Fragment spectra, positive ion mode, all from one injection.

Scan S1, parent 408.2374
>10%: 100.0756 [C5H10NO+],146.0809 [C6H12NO3+],186.1122 [C9H16NO3+],140.1067 [C8H14NO+],111.0803 [C7H11O+],88.0393 [C3H6NO2+] | <10%: 93.0698 [C7H9+],76.0394 [C2H6NO2+],122.0962,82.0652,226.1434,85.0284,81.0699,112.1121,60.0447,105.0698,109.0646,72.0810
Which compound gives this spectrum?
Ion formula probably C22H34NO6+. RT = 4.1 min

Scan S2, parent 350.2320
>10%: 88.0756 [C4H10NO+],71.0493 [C4H7O+] | <10%: 128.1068 [C7H14NO+],70.0653,290.2108,109.0647,93.0698,105.0697,81.0700
What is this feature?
Ion formula C20H32NO4+; adduct and structure open. RT = 4.1 min

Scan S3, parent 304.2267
>10%: 128.1068 [C7H14NO+],304.2267 [C19H30NO2+ (precursor)],159.1167 [C12H15+] | <10%: 110.0963 [C7H12N+],194.1536 [C12H20NO+],93.0698,177.1272,95.0854,81.0700,131.0853
Which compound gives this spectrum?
Ion formula C19H30NO2+; adduct and structure open. RT = 4.1 min

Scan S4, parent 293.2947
>10%: 72.0810 [C4H10N+],293.2948 [C19H37N2+ (precursor)],84.0808 [C5H10N+],276.2684 [C19H34N+] | <10%: 101.1072 [C5H13N2+],275.2005,81.0699 [C6H9+],95.0854 [C7H11+],107.0854 [C8H11+],135.1165,109.1011,121.1010,105.0698,93.0698,149.1324,67.0545,79.0544,69.0701
Annotation?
Ion formula C19H37N2+; adduct and structure open. RT = 4.3 min

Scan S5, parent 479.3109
>10%: 146.0810 [C6H12NO3+],461.3009 [C26H41N2O5+],163.1075 [C6H15N2O3+],80.0496 [C5H6N+],110.0599 [C6H8NO+],128.0703 [C6H10NO2+],444.2743 [C26H38NO5+],443.2899 [C26H39N2O4+],60.0448 [C2H6NO+],82.0652 [C5H8N+],126.0549 [C6H8NO2+],105.0698 [C8H9+],143.0815 [C6H11N2O2+],98.0599 [C5H8NO+],69.0701 [C5H9+] | <10%: 93.0698 [C7H9+],90.0550 [C3H8NO2+],117.0696 [C9H9+]
What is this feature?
Ion formula C26H43N2O6+; adduct and structure open. RT = 4.3 min

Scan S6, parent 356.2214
>10%: 281.1897,76.0394 [C2H6NO2+],356.2220 [C22H30NO3+ (precursor)],239.1792,197.1322 [C15H17+],169.1010 [C13H13+],263.1791,183.1166 [C14H15+],155.0853 [C12H11+],95.0854 [C7H11+],129.0697 [C10H9+],105.0697 [C8H9+],171.1165 [C13H15+],91.0541 [C7H7+],143.0854 [C11H11+],157.1010 [C12H13+],67.0545 [C5H7+],131.0854
Best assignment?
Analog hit: FA 22:6 amide of glycine | [M+H]+ | delta -30.0470 | -C2H6. Formula C22H29NO3, [M+H]+. The formula is firmer than the structure. RT = 4.5 min

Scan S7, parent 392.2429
>10%: 170.1174 [C9H16NO2+],107.0491 [C7H7O+],317.2105 [C20H29O3+],161.0960 [C11H13O+],119.0853 [C9H11+],360.2278,67.0546 [C5H7+],105.0698 [C8H9+],91.0541 [C7H7+],142.1224 [C8H16NO+],151.1117 [C10H15O+],79.0543 [C6H7+],117.0697 [C9H9+],95.0856 [C7H11+],93.0699 [C7H9+],143.0852 [C11H11+],81.0701 [C6H9+],171.0803 [C12H11O+]
What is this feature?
Ion formula C22H34NO5+; adduct and structure open. RT = 4.3 min

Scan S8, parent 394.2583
>10%: 132.1017 [C6H14NO2+],114.0912 [C6H12NO+] | <10%: 172.1330 [C9H18NO2+],154.1223,76.0395,283.1161,62.0604,158.1541,376.2090,105.0698,81.0699,93.0698
What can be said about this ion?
Ion formula C22H36NO5+; adduct and structure open. RT = 4.1 min

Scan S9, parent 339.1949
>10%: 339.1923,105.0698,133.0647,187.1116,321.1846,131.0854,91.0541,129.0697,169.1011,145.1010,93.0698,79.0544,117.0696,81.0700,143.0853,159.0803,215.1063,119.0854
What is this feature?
Unassigned. RT = 4.4 min

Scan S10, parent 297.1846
>10%: 297.1854 [C20H25O2+ (precursor)],279.1736 [C20H23O+],169.1008 [C13H13+],237.1632 [C18H21+],183.1166 [C14H15+],195.1166 [C15H15+],105.0697 [C8H9+],181.1009 [C14H13+],155.0852 [C12H11+],261.1632 [C20H21+],81.0699 [C6H9+],167.0853 [C13H11+],251.1797 [C19H23+],129.0696 [C10H9+],197.1323 [C15H17+] | <10%: 213.1269 [C15H17O+],143.0855 [C11H11+],91.0541 [C7H7+]
Annotation?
Ion formula C20H25O2+; adduct and structure open. RT = 4.0 min

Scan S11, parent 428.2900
>10%: 95.0603 [C5H7N2+],112.0868 [C5H10N3+],330.2174 [C19H28N3O2+] | <10%: 178.0974 [C9H12N3O+],410.2802 [C25H36N3O2+],316.2013 [C18H26N3O2+],192.1130 [C10H14N3O+],428.2951 [C25H38N3O3+ (precursor)],392.2701,105.0698,83.0605,91.0542,312.2070,69.0702,79.0544,93.0699,140.1434,81.0700
Best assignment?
Ion C25H38N3O3+, likely [M+H]+ of C25H37N3O3; structure open. RT = 4.5 min

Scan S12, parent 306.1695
>10%: 187.1116 [C13H15O+],169.1011 [C13H13+],76.0395 [C2H6NO2+],213.1273 [C15H17O+],185.1323 [C14H17+],129.0697 [C10H9+],171.1167 [C13H15+],195.1167 [C15H15+],231.1380 [C15H19O2+],119.0854 [C9H11+],117.0698 [C9H9+],143.0854 [C11H11+],105.0698 [C8H9+],131.0854,142.0497 [C6H8NO3+],145.1011 [C11H13+],147.0803 [C10H11O+],91.0542 [C7H7+]
Best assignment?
Ion formula C17H24NO4+; adduct and structure open. RT = 4.4 min

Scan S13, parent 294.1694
>10%: 76.0394 [C2H6NO2+],117.0697 [C9H9+],131.0854,91.0541 [C7H7+],183.1167 [C14H15+],173.1323 [C13H17+],93.0697 [C7H9+],157.1011 [C12H13+],79.0544 [C6H7+],201.1270 [C14H17O+],159.1166 [C12H15+],105.0698 [C8H9+],135.0801 [C9H11O+],81.0699 [C6H9+],141.0696 [C11H9+],67.0545 [C5H7+],107.0854 [C8H11+],294.1692 [C16H24NO4+ (precursor)]
Which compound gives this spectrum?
Ion formula C16H24NO4+; adduct and structure open. Likely class: Carboxylic acids and derivatives. RT = 4.1 min

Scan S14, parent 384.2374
>10%: 146.0809 [C6H12NO3+],100.0755 [C5H10NO+],142.1225 [C8H16NO+],188.1278 [C9H18NO3+],198.1121 [C10H16NO3+],211.1325 [C12H19O3+] | <10%: 102.0548 [C4H8NO2+],193.1219 [C12H17O2+],76.0394 [C2H6NO2+],291.1954 [C18H27O3+],81.0699 [C6H9+],85.0283 [C4H5O2+],83.0855 [C6H11+],125.0959 [C8H13O+],95.0854 [C7H11+],97.1011 [C7H13+],93.0697 [C7H9+],88.0393 [C3H6NO2+]
Annotation?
Ion formula probably C20H34NO6+. RT = 4.0 min

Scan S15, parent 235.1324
>10%: 123.0438 [C7H7O2+],107.0854 [C8H11+],171.1166 [C13H15+],121.0646 [C8H9O+],93.0698 [C7H9+],161.1322 [C12H17+],189.1272 [C13H17O+],79.0543 [C6H7+],67.0545 [C5H7+],147.0802 [C10H11O+] | <10%: 81.0699 [C6H9+],119.0853 [C9H11+],105.0698 [C8H9+],137.0594 [C8H9O2+],95.0854 [C7H11+],235.1294,129.0696 [C10H9+],95.0490 [C6H7O+]
Best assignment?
Ion formula C14H19O3+; adduct and structure open. RT = 4.1 min

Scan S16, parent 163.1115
>10%: 163.1116 [C11H15O+ (precursor)],145.1010 [C11H13+],135.1166 [C10H15+],119.0854 [C9H11+],93.0698 [C7H9+],79.0543 [C6H7+],107.0854 [C8H11+],117.0697 [C9H9+],91.0541 [C7H7+] | <10%: 67.0545 [C5H7+],81.0336 [C5H5O+],81.0699 [C6H9+],121.1010 [C9H13+],107.0490 [C7H7O+],105.0334,105.0697 [C8H9+],121.0646 [C8H9O+],135.0804 [C9H11O+]
Which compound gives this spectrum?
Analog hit: Dihydrojasmonic Acid | CCCCCC1C(=O)CCC1CC(=O)O | [M+H-2H2O]+ | delta -14.0157 | -CH2. That gives C11H15O+. The formula is firmer than the structure. RT = 4.2 min

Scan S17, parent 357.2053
>10%: 357.2069 [C22H29O4+ (precursor)],81.0700 [C6H9+],105.0699 [C8H9+],109.0648 [C7H9O+],93.0699 [C7H9+],91.0542 [C7H7+],131.0854,79.0543 [C6H7+],129.0696 [C10H9+],169.1012 [C13H13+],117.0698 [C9H9+],145.1012 [C11H13+],339.1945,161.0959 [C11H13O+],95.0491 [C6H7O+],107.0491 [C7H7O+],147.0801 [C10H11O+],155.0857 [C12H11+]
What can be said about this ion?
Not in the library, but it fragments like Canrenoic acid (CC12CCC(=O)C=C1C=CC1C2CCC2(C)C1CCC2(O)CCC(=O)O) offset by -2.0157 = -H2. That gives C22H28O4 ([M+H]+). The scaffold is a hypothesis. RT = 4.3 min

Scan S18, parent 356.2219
>10%: 281.1895 [C20H25O+],356.2222 [C22H30NO3+ (precursor)],263.1789 [C20H23+],76.0394 [C2H6NO2+],239.1790 [C18H23+],197.1320 [C15H17+],183.1165 [C14H15+],169.1009 [C13H13+],155.0853 [C12H11+],171.1165 [C13H15+],131.0852,105.0697 [C8H9+],129.0696 [C10H9+],143.0852 [C11H11+],67.0545 [C5H7+],157.1009 [C12H13+],91.0541 [C7H7+],237.1637 [C18H21+]
Identity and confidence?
Ion formula probably C22H30NO3+. RT = 4.1 min

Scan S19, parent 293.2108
>10%: 275.2004 [C18H27O2+],72.0810,293.2105 [C18H29O3+ (precursor)],84.0808,81.0700 [C6H9+],107.0854 [C8H11+],95.0854 [C7H11+],133.1010 [C10H13+],67.0545 [C5H7+],105.0698 [C8H9+],149.0960 [C10H13O+],119.0854 [C9H11+],93.0698 [C7H9+],147.1166 [C11H15+],79.0543 [C6H7+],121.1011 [C9H13+],109.1011 [C8H13+],109.0647 [C7H9O+]
Which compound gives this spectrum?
C18H32O5, seen as [M+H-2H2O]+: FA 18:2;O3. Only the carbons, unsaturation and extra oxygens of the chain are known. RT = 4.2 min

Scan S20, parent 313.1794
>10%: 313.1795 [C20H25O3+ (precursor)],295.1693 [C20H23O2+],253.1585,267.1741 [C19H23O+],105.0698 [C8H9+],183.1165 [C14H15+],81.0700 [C6H9+] | <10%: 143.0854 [C11H11+],197.0960 [C14H13O+],95.0855 [C7H11+],93.0699 [C7H9+],79.0544 [C6H7+],131.0854,155.0854 [C12H11+],95.0492 [C6H7O+],199.1116,109.0647,67.0546 [C5H7+]
Identity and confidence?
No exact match. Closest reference: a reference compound, CCCCC=CC=CC1=C(C=CCCCCC(=O)O)CCC1=O ([M+H]+ 317.2111), shifted by -4.0313 (-H4). Formula C20H24O3, [M+H]+. The link is tentative. RT = 4.3 min

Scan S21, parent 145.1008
>10%: 145.1011 [C11H13+ (precursor)],117.0698 [C9H9+],91.0542 [C7H7+],105.0698 [C8H9+],122.0191 | <10%: 130.0776 [C10H10+•],121.9660,115.0541 [C9H7+],143.0855,67.0545 [C5H7+],116.0620,79.0544 [C6H7+],103.0542,129.0700,128.0617,62.9295
What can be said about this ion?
Ion formula C11H13+; adduct and structure open. RT = 4.5 min

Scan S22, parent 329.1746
>10%: 329.1745 [C20H25O4+ (precursor)],147.0803 [C10H11O+],81.0700 [C6H9+],311.1643 [C20H23O3+],91.0542 [C7H7+],105.0699 [C8H9+],173.0961 [C12H13O+],79.0544 [C6H7+],107.0491 [C7H7O+],109.0648 [C7H9O+],199.1115 [C14H15O+],159.0804 [C11H11O+],145.0645 [C10H9O+],117.0697 [C9H9+],95.0491 [C6H7O+],57.0340 [C3H5O+],93.0698 [C7H9+],119.0855 [C9H11+]
Which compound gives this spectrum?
Ion formula C20H25O4+; adduct and structure open. RT = 4.2 min

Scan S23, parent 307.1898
>10%: 109.1010 [C8H13+],307.1904 [C18H27O4+ (precursor)],137.0595 [C8H9O2+],109.0647 [C7H9O+],135.0802 [C9H11O+],93.0698 [C7H9+],289.1789 [C18H25O3+],107.0854 [C8H11+],119.0854 [C9H11+],81.0699 [C6H9+],151.0752 [C9H11O2+],91.0542 [C7H7+],163.0750 [C10H11O2+],95.0855 [C7H11+],105.0698 [C8H9+],117.0698 [C9H9+],79.0543 [C6H7+],107.0490 [C7H7O+]
Identity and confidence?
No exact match. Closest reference: FA 18:4;O ([M+H]+ 293.2111), shifted by +13.9793 (+O -H2). Formula C18H26O4, [M+H]+. The scaffold is a hypothesis. RT = 4.0 min

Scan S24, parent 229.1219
>10%: 229.1222 [C15H17O2+ (precursor)],185.0958 [C13H13O+],169.1010 [C13H13+],211.1114 [C15H15O+],183.1166 [C14H15+],159.0803 [C11H11O+],131.0854,129.0697 [C10H9+],201.1271 [C14H17O+],167.0854 [C13H11+],141.0697 [C11H9+],157.0647 [C11H9O+],155.0853 [C12H11+],193.1008 [C15H13+],157.1010 [C12H13+] | <10%: 143.0853 [C11H11+],117.0697 [C9H9+],187.1113 [C13H15O+]
Identity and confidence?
Ion formula C15H17O2+; adduct and structure open. RT = 4.5 min

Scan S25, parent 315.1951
>10%: 315.1953 [C20H27O3+ (precursor)],297.1845 [C20H25O2+],143.0853 [C11H11+],185.1322 [C14H17+],203.1063 [C13H15O2+],129.0697 [C10H9+],145.1010 [C11H13+],157.1010 [C12H13+],69.0701 [C5H9+],131.0854,185.0961 [C13H13O+],109.0648 [C7H9O+],105.0698 [C8H9+],117.0697 [C9H9+],81.0700 [C6H9+],91.0541 [C7H7+],93.0698 [C7H9+],171.1166 [C13H15+]
What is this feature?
Ion formula C20H27O3+; adduct and structure open. RT = 4.3 min

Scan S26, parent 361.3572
>10%: 140.1432 [C9H18N+],72.0810 [C4H10N+],84.0808 [C5H10N+],361.3574 [C24H45N2+ (precursor)],276.2684 [C19H34N+],69.0701 [C5H9+] | <10%: 70.0654 [C4H8N+],134.0361,95.0854,81.0699,149.1325,109.1012,105.0698
Which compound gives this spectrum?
Ion C24H45N2+, likely [M+H]+ of C24H44N2; structure open. RT = 4.2 min

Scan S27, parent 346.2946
>10%: 328.2842 [C19H38NO3+],346.2948 [C19H40NO4+ (precursor)],310.2735 [C19H36NO2+],60.0448 [C2H6NO+] | <10%: 85.0284,105.0697,292.2634,201.0756
Which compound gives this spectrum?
Ion C19H40NO4+, likely [M+H]+ of C19H39NO4; structure open. RT = 4.1 min

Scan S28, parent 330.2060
>10%: 213.1635 [C16H21+],255.1741 [C18H23O+],330.2061 [C20H28NO3+ (precursor)],171.1166 [C13H15+],237.1636 [C18H21+],76.0395 [C2H6NO2+],157.1011 [C12H13+],105.0697 [C8H9+],143.0854 [C11H11+],148.1118 [C10H14N+],185.0959 [C13H13O+],227.1791 [C17H23+],195.1166 [C15H15+],145.1010 [C11H13+],129.0698 [C10H9+],312.2309,135.0802 [C9H11O+],181.1009 [C14H13+]
What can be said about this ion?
Ion formula probably C20H28NO3+. RT = 4.2 min

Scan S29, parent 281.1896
>10%: 281.1898 [C20H25O+ (precursor)],263.1793 [C20H23+],197.1323 [C15H17+],169.1011 [C13H13+],183.1167 [C14H15+],221.1324 [C17H17+],237.1637 [C18H21+],155.0853 [C12H11+],207.1166 [C16H15+],181.1010 [C14H13+] | <10%: 211.1118 [C15H15O+],131.0854,195.1167 [C15H15+],167.0854 [C13H11+],141.0696 [C11H9+],193.1010 [C15H13+],129.0697 [C10H9+],157.1011 [C12H13+]
What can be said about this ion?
Ion formula C20H25O+; adduct and structure open. RT = 4.5 min

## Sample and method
Source given for the study: environmental samples
Acquired on: Q Exactive
Study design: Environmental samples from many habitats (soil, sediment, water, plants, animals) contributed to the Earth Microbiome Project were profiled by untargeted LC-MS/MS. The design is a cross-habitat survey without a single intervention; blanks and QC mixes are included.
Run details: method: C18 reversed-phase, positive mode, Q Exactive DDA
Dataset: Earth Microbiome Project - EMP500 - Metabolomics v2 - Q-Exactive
